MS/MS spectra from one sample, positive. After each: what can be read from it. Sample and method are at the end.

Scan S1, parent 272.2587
86.060 106 C4H8NO+ (C12H26O lost)
88.075 66
100.076 351 C5H10NO+ (C11H24O lost)
101.078 68
106.086 91 C4H12NO2+ (C12H22 lost)
212.232 54
254.248 999 C16H32NO+ (H2O lost)
255.252 100
256.260 108
272.256 261 C16H34NO2+ (precursor)
Likely formula C16H33NO2 ([M+H]+, ion C16H34NO2+). Confidence 0.79. Retention time: 360 s.
Candidates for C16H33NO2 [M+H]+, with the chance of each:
  CCCCCCCCCCCCN1CCOC(O)C1 (in silico) (11%)
  something else (89%)

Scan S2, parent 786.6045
86.096 42 C5H12N+
184.074 999
185.076 109
226.954 34
600.501 27
603.534 92 C39H71O4+ (C5H14NO4P lost)
604.529 60 C38H70NO4+ (C6H15O4P lost)
783.564 44
786.599 121 C44H85NO8P+ (precursor)
phosphatidylcholine; PC 36:2; C44H84NO8P; [M+H]+. Retention time: 381 s.

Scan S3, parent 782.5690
86.098 29
124.999 26
146.981 129 C2H5NaO4P+
184.073 999
185.078 32
389.304 80
577.515 35
578.523 18
599.511 36
600.507 22
723.494 52 C39H73NaO8P+ (C3H9N lost)
724.497 17
780.571 17
782.561 90 C42H82NNaO8P+ (precursor)
Ion formula C42H82NNaO8P+; adduct and structure open. Likely class: Glycerophospholipids. Confidence 0.97. Retention time: 401 s.

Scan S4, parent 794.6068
124.999 75 C2H6O4P+
135.003 71
184.074 999
185.078 123
794.604 108 C46H85NO7P+ (precursor)
Lipid PC O-38:5 (C46H84NO7P, [M+H]+); chains and positions are not fixed. Confidence 0.93. Retention time: 429 s.

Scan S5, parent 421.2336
141.088 42 C6H14NaO2+
146.981 500 C2H5NaO4P+
163.018 44
203.046 43
221.055 310 C6H15NaO5P+
285.114 49
321.143 490 C12H27NaO6P+ (C6H12O lost)
322.145 188
339.221 115
419.184 480
421.232 999 C18H39NaO7P+ (precursor)
Likely formula C18H39O7P ([M+Na]+, ion C18H39NaO7P+). Likely class: Organic phosphoric acids and derivatives. Confidence 0.95. Retention time: 445 s.
Candidates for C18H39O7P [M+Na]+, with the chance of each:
  Tri(butoxyethyl)phosphate, CCCCOCCOP(=O)(OCCOCCCC)OCCOCCCC (16%)
  something else (84%)

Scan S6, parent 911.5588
265.004 38
283.020 999 C6H13NaO9P+
284.022 37
285.025 34
286.986 56
627.541 57
629.548 48 C39H74NaO4+
649.516 83
651.532 35
782.557 61
808.575 52
908.530 65
909.541 158
911.566 153 C47H85NaO13P+ (precursor)
Likely formula C47H85O13P ([M+Na]+, ion C47H85NaO13P+). Likely class: Glycerophospholipids. Confidence 0.93. Retention time: 487 s.

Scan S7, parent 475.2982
251.049 762
252.049 107
253.050 85
307.109 999 C16H20O4P+ (C12H24 lost)
308.112 165
363.173 984 C20H28O4P+ (C8H16 lost)
364.175 153
365.171 50
419.236 91 C24H36O4P+ (C4H8 lost)
473.324 67
Likely formula C28H43O4P ([M+H]+, ion C28H44O4P+). Likely class: Organic phosphoric acids and derivatives. Confidence 0.90. Retention time: 507 s.
Candidates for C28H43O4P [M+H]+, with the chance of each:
  bis(2,4-ditert-butylphenyl) hydrogen phosphate, CC(C)(C)c1ccc(OP(=O)(O)Oc2ccc(C(C)(C)C)cc2C(C)(C)C)c(C(C)(C)C)c1 (30%)
  bis(2,6-ditert-butylphenyl) hydrogen phosphate, CC(C)(C)c1cccc(C(C)(C)C)c1OP(=O)(O)Oc1c(C(C)(C)C)cccc1C(C)(C)C (7%)
  CC(C)(C)CC(C)(C)c1ccc(OP(=O)(O)Oc2ccc(C(C)(C)CC(C)(C)C)cc2)cc1 (4%)
  bis(3,5-ditert-butylphenyl) hydrogen phosphate, CC(C)(C)c1cc(OP(=O)(O)Oc2cc(C(C)(C)C)cc(C(C)(C)C)c2)cc(C(C)(C)C)c1 (3%)
  something else (56%)

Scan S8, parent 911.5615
146.982 36
283.019 999 C6H13NaO9P+
284.024 63
305.983 29
629.555 91
630.552 58
649.523 21
651.539 61 C36H75O9+
652.528 21
782.566 36
783.564 27
808.581 32
909.544 43
911.563 270 C47H85NaO13P+ (precursor)
Lipid PI 38:3 (C47H85O13P, [M+Na]+); chains and positions are not fixed. Confidence 0.92. Retention time: 542 s.

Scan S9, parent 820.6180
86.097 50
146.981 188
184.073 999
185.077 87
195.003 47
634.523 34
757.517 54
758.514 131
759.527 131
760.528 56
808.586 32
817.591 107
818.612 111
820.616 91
Unassigned. Retention time: 557 s.

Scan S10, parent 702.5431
121.102 64 C9H13+
149.131 58
184.074 953
265.248 54
266.284 57 C18H36N+
279.264 70
339.289 999 C21H39O3+
340.292 144
364.264 87 C25H34NO+
381.185 62
603.539 58
Ion formula C39H77NO7P+; adduct and structure open. Likely class: Glycerophospholipids. Confidence 1.00. Retention time: 560 s.

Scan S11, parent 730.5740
135.116 63
184.074 249
265.254 47
294.312 49
307.297 115
308.299 38
339.289 999 C21H39O3+
340.293 298
341.294 58
367.323 160 C26H41N+•
368.326 42
392.293 114
589.557 62 C39H73O3+ (C2H8NO4P lost)
590.555 48
Ion formula C41H81NO7P+; adduct and structure open. Likely class: Glycerophospholipids. Confidence 0.99. Retention time: 640 s.

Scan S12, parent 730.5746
123.042 95
135.116 117
181.083 77
184.073 88
307.295 72
339.291 999 C21H39O3+
340.293 184
392.294 189 C27H38NO+
686.444 176
727.509 292
728.013 178
728.512 91
728.630 79
729.018 109
Ion formula C41H81NO7P+; adduct and structure open. Likely class: Glycerophospholipids. Confidence 1.00. Retention time: 671 s.

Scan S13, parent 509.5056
226.218 217
227.222 71
253.263 195 C16H33N2+
254.248 999 C16H32NO+
255.250 190
271.275 206 C16H35N2O+
281.293 116
282.280 713 C18H36NO+
283.287 145
299.305 186 C18H39N2O+
310.312 170
311.319 79
507.326 156
509.500 76 C32H65N2O2+ (precursor)
Likely formula C32H64N2O2 ([M+H]+, ion C32H65N2O2+). Likely class: Fatty Acyls. Confidence 0.94. Retention time: 678 s.
Candidates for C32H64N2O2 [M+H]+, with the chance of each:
  N-[2-(tetradecanoylamino)ethyl]hexadecanamide, CCCCCCCCCCCCCCCC(=O)NCCNC(=O)CCCCCCCCCCCCC (50%)
  something else (50%)

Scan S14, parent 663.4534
207.099 37
363.173 47
383.141 159 C22H24O4P+
439.204 433 C26H32O4P+
440.209 129
495.267 999 C30H40O4P+ (C12H24 lost)
496.269 442
497.272 92
551.327 719 C34H48O4P+ (C8H16 lost)
552.329 255
553.342 60
607.391 466 C38H56O4P+ (C4H8 lost)
608.392 211
663.452 158
[M+H]+, C42H63O4P, CC(C)(C)c1ccc(OP(=O)(Oc2ccc(C(C)(C)C)cc2C(C)(C)C)Oc2ccc(C(C)(C)C)cc2C(C)(C)C)c(C(C)(C)C)c1, Tris(2,4-di-tert-butylphenyl)phosphate [level 2]. Belongs to Organic phosphoric acids and derivatives. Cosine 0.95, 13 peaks. Retention time: 721 s.

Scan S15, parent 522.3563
86.098 21
104.106 11
125.000 60 C2H6O4P+
167.980 14
184.073 999
185.077 76
Ion formula C26H53NO7P+; adduct and structure open. Likely class: Glycerophospholipids. Confidence 1.00. Retention time: 789 s.

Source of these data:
MS platform: maXis
Run details: blank injection
Method: C18 RP-UPLC, Bruker maXis Impact QTOF
Extract: ethanol
Material: food
Dataset: ONR - Human Diet - QTOF
Tags: food
